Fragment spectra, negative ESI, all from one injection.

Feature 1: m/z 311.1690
57.0342 ... 6 <C3H5O-> / 59.0136 ... 4 / 68.9955 ... 8 / 71.0499 ... 3 / 79.9572 ... 3 / 83.0500 ... 8 <C5H7O-> / 92.9956 ... 5 / 94.9946 ... 3 / 97.0656 ... 4 / 108.9909 ... 3 / 109.0653 ... 2 / 116.9281 ... 6 / 116.9954 ... 5 / 128.9959 ... 3 / 130.9923 ... 3 / 146.9870 ... 4 / 154.9926 ... 3 / 170.0041 ... 6 / 183.0118 ... 100 <C8H7O3S-> / 184.0195 ... 18 <C8H8O3S-•> / 197.0273 ... 9 <C9H9O3S-> / 198.0349 ... 4 / 202.9922 ... 8 / 204.9892 ... 4 / 222.9985 ... 4 / 230.9877 ... 3 / 250.9927 ... 3 / 311.1688 ... 28 <precursor>
-> Likely formula C17H28O3S ([M-H]-, ion C17H27O3S-). Retention 14.3 min. Energy setting: 45.
Ranked candidates for C17H28O3S [M-H]-: 0.13 4-undecan-3-ylbenzenesulfonic acid, CCCCCCCCC(CC)c1ccc(S(=O)(=O)O)cc1; 0.11 4-undecan-6-ylbenzenesulfonic acid, CCCCCC(CCCCC)c1ccc(S(=O)(=O)O)cc1; 0.07 C11-LAS, CCCCCCC(CCCC)c1ccc(S(=O)(=O)O)cc1; 0.07 4-undecan-2-ylbenzenesulfonic acid, CCCCCCCCCC(C)c1ccc(S(=O)(=O)O)cc1; 0.62 something else

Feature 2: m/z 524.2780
94.9946 ... 1 / 112.9852 ... 2 / 116.9281 ... 2 / 140.0114 ... 2 / 191.1801 ... 2 / 196.0375 ... 2 / 214.0480 ... 8 <C5H13NO6P-> / 229.1956 ... 3 / 283.2423 ... 30 <C21H31-> / 284.2458 ... 4 / 327.2324 ... 100 <C22H31O2-> / 328.2358 ... 14 / 524.2776 ... 13 <precursor>
-> [M-H]- of LPE 22:6, C27H44NO7P (rule-based lipid annotation). Double-bond position and branching are not determined. Retention 14.0 min. Energy setting: 20.

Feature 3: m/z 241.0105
59.0135 ... 35 <C2H3O2-> / 62.9885 ... 52 <CFO2-> / 68.9956 ... 18 <CF3-> / 87.0084 ... 54 / 92.9954 ... 50 <C3F3-> / 104.9534 ... 30 / 104.9954 ... 25 <C4F3-> / 108.8900 ... 14 / 111.0061 ... 13 <C3H2F3O-> / 116.9956 ... 20 <C5F3-> / 125.0016 ... 45 / 132.9901 ... 16 / 137.0018 ... 31 / 152.9964 ... 37 <C5HF4O- loss of CH3F3O> / 154.9922 ... 100 / 157.0079 ... 96 <C5H2F5- loss of CH2F2O2> / 173.0448 ... 26 / 173.1175 ... 33 / 177.0137 ... 28 <C5H3F6- loss of CHFO2> / 179.1438 ... 16 / 180.9914 ... 38 / 192.9904 ... 18 / 197.1541 ... 61 / 200.9971 ... 20 / 220.9839 ... 99 / 221.0029 ... 19 <C6H3F6O2- loss of HF> / 225.9914 ... 13 / 241.0092 ... 18 <precursor>
-> Composition C6H4F7O2-; not identified further. Retention 12.3 min. Energy setting: 20.

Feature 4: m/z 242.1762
44.9978 ... 9 <CHO2-> / 57.0343 ... 4 / 58.0296 ... 3 / 68.9954 ... 7 / 78.9997 ... 9 / 92.9953 ... 6 / 96.9904 ... 3 / 99.9254 ... 2 / 104.9958 ... 2 / 108.9903 ... 3 / 116.9281 ... 3 / 116.9954 ... 27 / 118.9659 ... 3 / 128.9961 ... 12 / 130.9920 ... 5 / 146.9607 ... 13 / 146.9868 ... 2 / 154.9921 ... 6 / 166.9921 ... 2 / 179.1437 ... 2 / 181.1593 ... 100 <C12H21O- loss of CH3NO2> / 182.9872 ... 7 / 183.9462 ... 2 / 198.1859 ... 5 <C12H24NO- loss of CO2> / 198.2112 ... 2 / 224.1651 ... 12 <C13H22NO2- loss of H2O> / 225.1491 ... 69 <C13H21O3- loss of NH3> / 242.1757 ... 20 <precursor>
-> Likely formula C13H25NO3 ([M-H]-, ion C13H24NO3-). Class: Fatty Acyls. Retention 12.2 min. Energy setting: 35.
Ranked candidates for C13H25NO3 [M-H]-: 0.16 13-amino-13-oxotridecanoic acid, NC(=O)CCCCCCCCCCCC(=O)O (in silico); 0.84 something else

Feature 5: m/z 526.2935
78.9587 ... 4 / 94.9947 ... 1 / 112.9851 ... 2 / 116.9281 ... 2 / 140.0112 ... 5 <C2H7NO4P-> / 152.9958 ... 1 / 196.0374 ... 5 <C5H11NO5P-> / 214.0477 ... 11 <C5H13NO6P-> / 231.2112 ... 3 / 251.2018 ... 1 / 274.9931 ... 1 / 279.0045 ... 2 / 283.0002 ... 1 / 285.2578 ... 15 <C21H33-> / 286.2609 ... 2 / 299.0107 ... 2 / 302.9871 ... 1 / 303.0051 ... 1 / 311.2372 ... 1 / 322.9930 ... 1 / 323.0118 ... 2 / 329.2479 ... 100 <C22H33O2-> / 330.2513 ... 15 / 338.9863 ... 1 / 340.9832 ... 1 / 342.9803 ... 1 / 362.9860 ... 2 / 380.9762 ... 1
-> Lipid: LPE 22:5 (C27H46NO7P, [M-H]-). Double-bond position and branching are not determined. Retention 14.2 min. Energy setting: 35.

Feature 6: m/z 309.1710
92.9956 ... 3 / 99.0084 ... 7 <C4H3O3-> / 101.0605 ... 8 <C5H9O2-> / 112.9853 ... 8 / 117.0190 ... 64 <C4H5O4-> / 151.1124 ... 3 / 161.0969 ... 4 <C11H13O-> / 162.1047 ... 5 / 165.0915 ... 3 / 167.1072 ... 7 <C10H15O2-> / 179.1073 ... 100 <C11H15O2-> / 180.0786 ... 4 / 183.1385 ... 9 <C11H19O2-> / 204.9888 ... 67 / 208.1098 ... 3 / 209.1538 ... 4 / 219.1748 ... 23 <C15H23O- loss of C2H2O4> / 221.1905 ... 4 / 223.0971 ... 13 <C12H15O4- loss of C5H10O> / 224.9951 ... 35 / 245.0013 ... 4 / 248.9787 ... 3 / 248.9966 ... 4 / 265.1797 ... 4 / 268.9846 ... 3 / 269.0031 ... 3 / 281.1757 ... 3 / 309.1709 ... 20 <precursor>
-> Likely formula C17H26O5 ([M-H]-, ion C17H25O5-). Retention 13.1 min. Energy setting: 20.

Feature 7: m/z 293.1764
92.9954 ... 2 / 96.9598 ... 32 / 99.0084 ... 6 <C4H3O3-> / 136.0890 ... 56 <C9H12O-•> / 192.1152 ... 35 <C12H16O2-•> / 193.1593 ... 100 <C13H21O-> / 194.1628 ... 2 / 221.1543 ... 2 / 249.1857 ... 10 <C16H25O2- loss of CO2> / 293.1785 ... 4
-> Likely formula C17H26O4 ([M-H]-, ion C17H25O4-). Retention 13.5 min. Energy setting: 35.

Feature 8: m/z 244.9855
59.0137 ... 5 <C2H3O2-> / 62.9886 ... 4 <CFO2-> / 87.0085 ... 13 <C3H3O3-> / 87.0110 ... 2 / 108.9523 ... 3 / 111.0060 ... 3 / 143.9836 ... 3 / 145.0126 ... 3 / 176.9963 ... 3 / 180.9891 ... 100 <C4H2F4NaO2- loss of CHFO2> / 185.0816 ... 4 / 204.9913 ... 11 / 224.9978 ... 10 / 244.9860 ... 3 <precursor>
-> Composition C5H3F5NaO4-; not identified further. This ion alone may not settle the call. Retention 12.2 min. Energy setting: 20.

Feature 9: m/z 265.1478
68.9955 ... 3 / 79.9571 ... 2 / 96.9598 ... 100 <HO4S-> / 99.9255 ... 2 / 116.9952 ... 1 / 128.9954 ... 2 / 178.9922 ... 2
-> Dodecyl sulfate, CCCCCCCCCCCCOS(=O)(=O)O or a close isomer (C12H26O4S, [M-H]-). Class: Organic sulfuric acids and derivatives. Retention 14.2 min. Energy setting: 45.
Ranked candidates for C12H26O4S [M-H]-: 0.91 Dodecyl sulfate, CCCCCCCCCCCCOS(=O)(=O)O; 0.09 something else

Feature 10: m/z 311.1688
68.9955 ... 19 / 79.9571 ... 5 / 92.9955 ... 5 / 108.9903 ... 7 / 112.9853 ... 8 / 116.9282 ... 6 / 116.9955 ... 5 / 128.9956 ... 4 / 130.9924 ... 4 / 140.9955 ... 5 / 146.9610 ... 8 / 146.9873 ... 6 / 154.9924 ... 13 / 156.9903 ... 3 / 164.9955 ... 4 / 170.0040 ... 3 / 178.9924 ... 9 / 183.0118 ... 100 <C8H7O3S-> / 184.0197 ... 57 <C8H8O3S-•> / 194.9871 ... 4 / 197.0275 ... 8 <C9H9O3S-> / 198.0354 ... 4 / 202.9923 ... 13 / 204.9892 ... 7 / 222.9988 ... 4 / 230.9876 ... 5 / 250.9935 ... 6 / 311.1688 ... 30 <precursor>
-> Likely formula C17H28O3S ([M-H]-, ion C17H27O3S-). Retention 13.0 min. Energy setting: 45.
Ranked candidates for C17H28O3S [M-H]-: 0.38 4-undecylbenzenesulfonic acid, CCCCCCCCCCCc1ccc(S(=O)(=O)O)cc1; 0.04 4-undecan-3-ylbenzenesulfonic acid, CCCCCCCCC(CC)c1ccc(S(=O)(=O)O)cc1; 0.58 something else

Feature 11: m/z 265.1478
68.9955 ... 3 / 79.9571 ... 2 / 96.9598 ... 100 <HO4S-> / 128.9954 ... 1
-> Dodecyl sulfate, CCCCCCCCCCCCOS(=O)(=O)O or a close isomer (C12H26O4S, [M-H]-). Retention 12.7 min. Energy setting: 45.
Ranked candidates for C12H26O4S [M-H]-: 0.91 Dodecyl sulfate, CCCCCCCCCCCCOS(=O)(=O)O; 0.09 something else

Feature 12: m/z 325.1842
68.9954 ... 7 / 79.9571 ... 2 / 92.9954 ... 9 / 94.9946 ... 5 / 104.9955 ... 2 / 112.9855 ... 2 / 120.9902 ... 3 / 128.9963 ... 10 / 130.9922 ... 2 / 142.9922 ... 8 / 146.9872 ... 3 / 154.9924 ... 6 / 170.0039 ... 6 / 170.9870 ... 7 / 176.9959 ... 2 / 178.9924 ... 4 / 183.0118 ... 100 <C8H7O3S-> / 184.0193 ... 6 / 190.9931 ... 5 / 192.9890 ... 3 / 197.0274 ... 8 <C9H9O3S-> / 198.0349 ... 2 / 214.9926 ... 2 / 216.9895 ... 5 / 244.9840 ... 2 / 264.9891 ... 4 / 284.9954 ... 2 / 325.1843 ... 20 <precursor>
-> Likely formula C18H30O3S ([M-H]-, ion C18H29O3S-). Class: Benzene and substituted derivatives. Retention 15.5 min. Energy setting: 45.
Ranked candidates for C18H30O3S [M-H]-: 0.29 Dodecylbenzenesulfonic acid, CCCCCCCCCCCCc1ccc(S(=O)(=O)O)cc1; 0.17 4-dodecan-3-ylbenzenesulfonic acid, CCCCCCCCCC(CC)c1ccc(S(=O)(=O)O)cc1; 0.06 2-dodecylbenzenesulfonic acid, CCCCCCCCCCCCc1ccccc1S(=O)(=O)O; 0.03 3-dodecylbenzenesulfonic acid, CCCCCCCCCCCCc1cccc(S(=O)(=O)O)c1; 0.45 something else

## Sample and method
Organism or sample type: Homo sapiens
MS platform: Thermo Orbitrap Fusion Lumos Tribrid
Preparation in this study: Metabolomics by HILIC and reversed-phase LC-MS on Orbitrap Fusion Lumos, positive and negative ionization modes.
Sample metadata: method: reversed-phase negative mode; material: CAR-T cells; health: leukemia, short-term responder to CD19 CAR T therapy; treatment: rapamycin (mTOR inhibitor); outcome: Short term responders
Dataset: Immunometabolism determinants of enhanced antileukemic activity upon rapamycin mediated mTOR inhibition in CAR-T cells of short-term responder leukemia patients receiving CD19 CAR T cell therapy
